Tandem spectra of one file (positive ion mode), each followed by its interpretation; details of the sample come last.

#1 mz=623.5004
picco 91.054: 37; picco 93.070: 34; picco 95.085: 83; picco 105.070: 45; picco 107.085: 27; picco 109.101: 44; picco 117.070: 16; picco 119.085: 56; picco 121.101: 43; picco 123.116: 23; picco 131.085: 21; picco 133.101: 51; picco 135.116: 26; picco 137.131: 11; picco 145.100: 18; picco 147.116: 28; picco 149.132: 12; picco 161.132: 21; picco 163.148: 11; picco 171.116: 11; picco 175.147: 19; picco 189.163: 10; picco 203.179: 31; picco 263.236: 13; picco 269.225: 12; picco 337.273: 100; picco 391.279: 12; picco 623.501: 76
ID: Fragment formulas: 337.273 C21H37O3+, 119.085 C9H11+, 95.085 C7H11+. Ion C41H67O4+, likely [M+H-H2O]+ of C41H68O5; structure open. Likely class: Glycerolipids. Retention 39.9 min.

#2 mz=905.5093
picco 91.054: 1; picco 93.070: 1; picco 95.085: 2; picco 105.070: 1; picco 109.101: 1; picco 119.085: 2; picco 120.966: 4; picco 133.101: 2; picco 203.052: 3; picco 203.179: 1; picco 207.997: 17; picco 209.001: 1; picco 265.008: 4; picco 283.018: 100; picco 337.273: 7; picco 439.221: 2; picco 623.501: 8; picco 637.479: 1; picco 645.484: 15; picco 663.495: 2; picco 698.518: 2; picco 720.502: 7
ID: Lipid PI 38:6 (C47H79O13P, [M+Na]+); chains and positions are not fixed. Retention 40.2 min.

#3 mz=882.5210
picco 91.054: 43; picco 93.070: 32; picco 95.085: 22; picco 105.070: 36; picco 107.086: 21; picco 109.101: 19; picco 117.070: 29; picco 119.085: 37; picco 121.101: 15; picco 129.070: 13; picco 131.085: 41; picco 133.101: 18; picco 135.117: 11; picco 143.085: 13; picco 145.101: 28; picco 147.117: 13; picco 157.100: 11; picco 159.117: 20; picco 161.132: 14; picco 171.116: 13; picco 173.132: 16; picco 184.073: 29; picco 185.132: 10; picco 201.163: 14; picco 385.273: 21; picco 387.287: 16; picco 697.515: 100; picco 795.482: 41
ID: [M+H]+ of PS 44:11, C50H76NO10P (rule-based lipid annotation). Retention 40.8 min.

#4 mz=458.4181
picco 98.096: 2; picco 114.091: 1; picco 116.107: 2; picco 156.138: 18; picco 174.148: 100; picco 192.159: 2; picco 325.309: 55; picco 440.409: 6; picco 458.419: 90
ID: Main product ions: 440.409 C27H54NO3+, 325.309 C21H41O2+, 174.148 C9H20NO2+, 156.138 C9H18NO+. Ion C27H56NO4+, likely [M+H]+ of C27H55NO4; structure open. Likely class: Fatty Acyls. Retention 41.7 min.
Chance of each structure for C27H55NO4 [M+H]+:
CCCCCCCCCCCCCCCCCC(=O)OC(C)CN(CC(C)O)CC(C)O (in silico) 0.10
something else 0.90

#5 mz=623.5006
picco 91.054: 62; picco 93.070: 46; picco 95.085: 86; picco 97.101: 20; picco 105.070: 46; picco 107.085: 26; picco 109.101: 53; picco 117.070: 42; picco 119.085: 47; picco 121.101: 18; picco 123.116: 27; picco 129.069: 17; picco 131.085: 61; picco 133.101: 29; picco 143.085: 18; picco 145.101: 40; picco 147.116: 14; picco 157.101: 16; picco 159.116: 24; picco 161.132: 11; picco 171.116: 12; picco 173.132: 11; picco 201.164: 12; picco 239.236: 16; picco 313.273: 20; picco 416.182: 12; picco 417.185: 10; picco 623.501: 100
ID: Fragments: 95.085 C7H11+, 91.054 C7H7+. Ion C41H67O4+, likely [M+H-H2O]+ of C41H68O5; structure open. Likely class: Glycerolipids. Retention 42.7 min.

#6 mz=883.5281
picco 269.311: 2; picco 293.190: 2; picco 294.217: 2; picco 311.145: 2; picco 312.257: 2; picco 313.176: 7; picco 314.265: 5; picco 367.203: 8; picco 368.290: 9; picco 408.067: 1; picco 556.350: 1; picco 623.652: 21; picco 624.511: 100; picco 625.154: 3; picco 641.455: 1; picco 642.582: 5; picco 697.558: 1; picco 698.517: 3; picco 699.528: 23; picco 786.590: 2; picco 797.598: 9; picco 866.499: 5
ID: Lipid PI 38:6 (C47H79O13P, [M+H]+); chains and positions are not fixed. This ion alone may not settle the call. Retention 42.8 min.

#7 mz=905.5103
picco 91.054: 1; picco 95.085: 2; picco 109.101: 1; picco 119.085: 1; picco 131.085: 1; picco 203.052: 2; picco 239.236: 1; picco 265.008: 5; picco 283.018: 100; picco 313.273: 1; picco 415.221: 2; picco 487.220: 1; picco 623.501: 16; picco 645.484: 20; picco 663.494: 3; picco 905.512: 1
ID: Lipid PI 38:6 (C47H79O13P, [M+Na]+); chains and positions are not fixed. Retention 42.8 min.

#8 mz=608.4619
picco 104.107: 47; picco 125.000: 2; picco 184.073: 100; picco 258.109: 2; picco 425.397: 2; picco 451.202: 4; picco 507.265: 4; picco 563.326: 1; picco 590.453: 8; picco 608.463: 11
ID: Assigned ions: 184.073 C5H15NO4P+, 104.107 C5H14NO+. LPC 24:0, C32H66NO7P, [M+H]+; lysophosphatidylcholine by its class-specific fragments. Retention 43.2 min.

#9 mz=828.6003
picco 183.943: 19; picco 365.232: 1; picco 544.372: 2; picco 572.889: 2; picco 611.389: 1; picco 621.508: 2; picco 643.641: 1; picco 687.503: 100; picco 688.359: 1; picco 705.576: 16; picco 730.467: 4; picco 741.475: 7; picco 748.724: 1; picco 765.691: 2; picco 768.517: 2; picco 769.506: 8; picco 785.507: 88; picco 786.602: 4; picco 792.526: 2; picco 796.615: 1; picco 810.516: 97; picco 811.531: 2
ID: Unknown. Retention 43.4 min.

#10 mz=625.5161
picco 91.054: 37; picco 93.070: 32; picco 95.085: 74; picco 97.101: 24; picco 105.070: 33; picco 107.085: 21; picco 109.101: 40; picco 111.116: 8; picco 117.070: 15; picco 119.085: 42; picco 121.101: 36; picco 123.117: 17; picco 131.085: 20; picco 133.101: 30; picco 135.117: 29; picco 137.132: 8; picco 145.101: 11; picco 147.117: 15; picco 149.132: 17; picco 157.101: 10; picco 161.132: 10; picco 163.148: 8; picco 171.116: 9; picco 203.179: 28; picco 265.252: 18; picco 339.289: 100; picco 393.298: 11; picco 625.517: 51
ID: Ion C41H69O4+, likely [M+H-H2O]+ of C41H70O5; structure open. Retention 44.9 min.

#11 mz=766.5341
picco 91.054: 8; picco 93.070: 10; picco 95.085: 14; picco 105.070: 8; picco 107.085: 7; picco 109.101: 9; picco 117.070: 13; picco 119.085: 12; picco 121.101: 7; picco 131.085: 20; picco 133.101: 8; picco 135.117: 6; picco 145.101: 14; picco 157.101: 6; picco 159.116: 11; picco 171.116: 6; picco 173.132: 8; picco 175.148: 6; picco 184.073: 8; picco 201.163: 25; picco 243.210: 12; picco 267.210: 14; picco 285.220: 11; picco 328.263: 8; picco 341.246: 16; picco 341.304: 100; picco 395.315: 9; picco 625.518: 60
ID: Ion formula C43H77NO8P+; adduct and structure open. Likely class: Glycerophospholipids. Retention 45.1 min.

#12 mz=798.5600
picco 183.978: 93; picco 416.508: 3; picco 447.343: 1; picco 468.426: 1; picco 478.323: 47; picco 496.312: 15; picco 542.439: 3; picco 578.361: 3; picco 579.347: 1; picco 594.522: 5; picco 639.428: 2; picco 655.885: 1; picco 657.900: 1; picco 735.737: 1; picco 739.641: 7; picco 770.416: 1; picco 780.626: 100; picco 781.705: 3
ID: No annotation. Retention 45.3 min.

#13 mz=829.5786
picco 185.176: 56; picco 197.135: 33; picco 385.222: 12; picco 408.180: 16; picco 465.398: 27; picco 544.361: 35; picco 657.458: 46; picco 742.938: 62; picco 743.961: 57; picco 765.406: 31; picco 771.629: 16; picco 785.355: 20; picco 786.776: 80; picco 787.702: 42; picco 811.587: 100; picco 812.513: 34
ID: Not annotated. Retention 45.4 min.

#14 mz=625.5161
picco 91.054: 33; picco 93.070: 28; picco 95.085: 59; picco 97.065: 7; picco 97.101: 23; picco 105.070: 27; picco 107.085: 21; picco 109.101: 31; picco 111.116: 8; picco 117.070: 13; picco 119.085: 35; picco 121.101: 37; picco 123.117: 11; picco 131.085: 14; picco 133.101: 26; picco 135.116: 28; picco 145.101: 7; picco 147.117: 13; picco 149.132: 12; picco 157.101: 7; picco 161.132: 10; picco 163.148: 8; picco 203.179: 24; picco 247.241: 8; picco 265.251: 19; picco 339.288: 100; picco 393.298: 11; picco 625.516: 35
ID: Ion C41H69O4+, likely [M+H-H2O]+ of C41H70O5; structure open. Retention 45.9 min.

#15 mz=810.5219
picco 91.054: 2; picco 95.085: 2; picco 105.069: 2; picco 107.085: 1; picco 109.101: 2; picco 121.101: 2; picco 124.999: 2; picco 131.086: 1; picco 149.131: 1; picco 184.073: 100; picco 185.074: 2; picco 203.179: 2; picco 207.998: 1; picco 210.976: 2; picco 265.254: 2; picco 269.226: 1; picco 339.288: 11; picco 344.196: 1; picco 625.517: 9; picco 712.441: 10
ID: Ion C44H77NO10P+, likely [M+H]+ of C44H76NO10P; structure open. Likely class: Glycerophospholipids. Retention 46.1 min.

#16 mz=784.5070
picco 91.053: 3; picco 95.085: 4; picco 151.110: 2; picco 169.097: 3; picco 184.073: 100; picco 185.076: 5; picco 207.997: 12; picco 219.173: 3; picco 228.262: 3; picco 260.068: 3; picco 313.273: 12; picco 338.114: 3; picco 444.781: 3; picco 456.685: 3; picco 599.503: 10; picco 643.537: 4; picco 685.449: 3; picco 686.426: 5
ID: Assigned ions: 599.503 C39H67O4+, 313.273 C19H37O3+, 184.073 C5H15NO4P+. Ion C42H75NO10P+, likely [M+H]+ of C42H74NO10P; structure open. Likely class: Glycerophospholipids. Retention 46.3 min.

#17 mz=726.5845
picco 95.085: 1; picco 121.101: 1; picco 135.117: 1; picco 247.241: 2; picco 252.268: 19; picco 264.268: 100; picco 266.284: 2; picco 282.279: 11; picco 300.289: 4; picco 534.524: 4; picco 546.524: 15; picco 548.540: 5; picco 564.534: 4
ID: [M+H]+ of HexCer 18:1;O2/18:1, C42H79NO8 (rule-based lipid annotation). Retention 46.9 min.

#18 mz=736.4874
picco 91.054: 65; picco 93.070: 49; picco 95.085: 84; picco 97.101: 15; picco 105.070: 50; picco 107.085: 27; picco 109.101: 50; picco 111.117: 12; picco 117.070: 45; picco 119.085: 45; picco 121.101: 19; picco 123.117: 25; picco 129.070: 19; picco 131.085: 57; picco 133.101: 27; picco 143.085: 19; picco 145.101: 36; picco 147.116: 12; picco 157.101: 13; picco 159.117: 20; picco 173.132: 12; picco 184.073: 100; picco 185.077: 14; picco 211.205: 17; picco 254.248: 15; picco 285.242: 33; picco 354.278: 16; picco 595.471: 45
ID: Ion formula C41H71NO8P+; adduct and structure open. Likely class: Glycerophospholipids. Retention 47.0 min.

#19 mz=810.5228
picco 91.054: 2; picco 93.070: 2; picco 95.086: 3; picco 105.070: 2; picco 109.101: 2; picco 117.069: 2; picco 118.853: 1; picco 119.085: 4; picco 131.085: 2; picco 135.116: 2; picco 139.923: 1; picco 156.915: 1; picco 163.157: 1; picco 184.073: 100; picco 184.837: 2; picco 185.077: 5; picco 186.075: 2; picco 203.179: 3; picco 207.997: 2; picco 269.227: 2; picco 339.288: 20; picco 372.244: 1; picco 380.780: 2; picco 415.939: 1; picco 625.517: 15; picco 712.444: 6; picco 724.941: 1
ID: Ion C44H77NO10P+, likely [M+H]+ of C44H76NO10P; structure open. Likely class: Glycerophospholipids. Retention 47.1 min.

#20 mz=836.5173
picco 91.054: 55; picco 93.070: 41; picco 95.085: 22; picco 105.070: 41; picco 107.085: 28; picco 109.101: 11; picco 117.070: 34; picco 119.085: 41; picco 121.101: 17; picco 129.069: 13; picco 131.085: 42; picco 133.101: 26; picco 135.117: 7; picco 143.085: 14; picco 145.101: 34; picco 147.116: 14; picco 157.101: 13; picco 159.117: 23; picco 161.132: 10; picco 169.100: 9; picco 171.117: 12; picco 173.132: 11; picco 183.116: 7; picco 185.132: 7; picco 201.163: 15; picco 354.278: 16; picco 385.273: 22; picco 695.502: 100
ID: Fragments: 131.085 C10H11+, 105.070 C8H9+, 91.054 C7H7+. Fragments are those of a phosphatidylethanolamine. Mass fits PE 44:12, C49H74NO8P, as [M+H]+. Retention 47.6 min.

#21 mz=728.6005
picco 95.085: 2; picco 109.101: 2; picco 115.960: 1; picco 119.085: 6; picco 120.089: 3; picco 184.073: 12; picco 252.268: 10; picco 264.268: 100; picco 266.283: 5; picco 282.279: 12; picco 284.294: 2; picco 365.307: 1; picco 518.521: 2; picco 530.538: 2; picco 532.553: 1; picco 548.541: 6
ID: Peaks explained: 282.279 C18H36NO+, 264.268 C18H34N+, 252.268 C17H34N+, 119.085 C9H11+. HexCer 18:1;O2/18:0, C42H81NO8, [M+H]+; hexosylceramide by its class-specific fragments. Retention 48.2 min.

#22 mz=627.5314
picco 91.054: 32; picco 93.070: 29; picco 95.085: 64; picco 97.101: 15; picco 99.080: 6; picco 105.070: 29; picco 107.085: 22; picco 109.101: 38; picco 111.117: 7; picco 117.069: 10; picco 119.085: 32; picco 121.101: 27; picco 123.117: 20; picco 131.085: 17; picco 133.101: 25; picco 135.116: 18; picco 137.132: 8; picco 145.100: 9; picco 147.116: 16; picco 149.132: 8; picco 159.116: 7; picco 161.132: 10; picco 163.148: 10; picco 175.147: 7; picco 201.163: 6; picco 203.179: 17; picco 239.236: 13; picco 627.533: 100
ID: Ion C41H71O4+, likely [M+H-H2O]+ of C41H72O5; structure open. Likely class: Glycerolipids. Retention 48.5 min.

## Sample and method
Sample origin: Mus musculus
Mass spectrometer: LTQ Orbitrap Velos
Sample: material: brain cortex; treatment: West Nile virus E218A mutant; extract: MPLEx chloroform/methanol, lipid phase; strain: C57BL/6J; method: LC-MS/MS lipidomics, positive mode, C18 150 mm; time: 1 days
Dataset: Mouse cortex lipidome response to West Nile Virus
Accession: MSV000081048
